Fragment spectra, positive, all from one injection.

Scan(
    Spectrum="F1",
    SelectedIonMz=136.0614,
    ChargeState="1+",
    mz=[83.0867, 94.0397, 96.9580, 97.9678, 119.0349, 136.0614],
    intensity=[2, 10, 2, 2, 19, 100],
    ann=["", "C4H4N3+ loss of CH2N2", "", "", "C5H3N4+ loss of NH3", "C5H6N5+ (precursor)"]
)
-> The ion is C5H6N5+. tR 67 s.

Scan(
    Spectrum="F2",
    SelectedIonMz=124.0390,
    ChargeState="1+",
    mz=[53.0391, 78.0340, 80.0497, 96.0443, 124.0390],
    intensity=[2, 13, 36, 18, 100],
    ann=["C4H5+ loss of C2HNO2", "C5H4N+ loss of CH2O2", "C5H6N+ loss of CO2", "C5H6NO+ loss of CO", "C6H6NO2+ (precursor)"]
)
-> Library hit: nicotinic acid; C6H5NO2; [M+H]+; O=C(O)c1cccnc1. Alternative with the same formula: Isonicotinic acid (O=C(O)c1ccncc1). Compound class: Pyridines and derivatives. tR 68 s.

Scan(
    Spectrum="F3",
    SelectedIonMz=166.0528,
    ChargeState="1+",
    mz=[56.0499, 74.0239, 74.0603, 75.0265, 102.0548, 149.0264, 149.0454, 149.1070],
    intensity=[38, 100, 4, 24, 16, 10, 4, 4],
    ann=["C3H6N+ loss of C2H6O3S", "C2H4NO2+ loss of C3H8OS", "C3H8NO+ loss of C2H4O2S", "", "C4H8NO2+ from *CCC(N)C(=O)O", "C5H9O3S+ loss of NH3", "", ""]
)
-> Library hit: Methionine sulfoxide; C5H11NO3S; [M+H]+; CS(=O)CCC(N)C(=O)O. Isomers are not excluded. Class: Organic acids and derivatives > Carboxylic acids and derivatives. tR 66 s.

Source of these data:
Run type: pooled QC
Method: positive ionization, MS/MS, C18 HPLC-HRMS
Data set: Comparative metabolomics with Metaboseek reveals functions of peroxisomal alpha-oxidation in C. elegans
Tags: metabolomics, C. elegans, alpha-oxidation, beta-oxidation, peroxisome, comparative
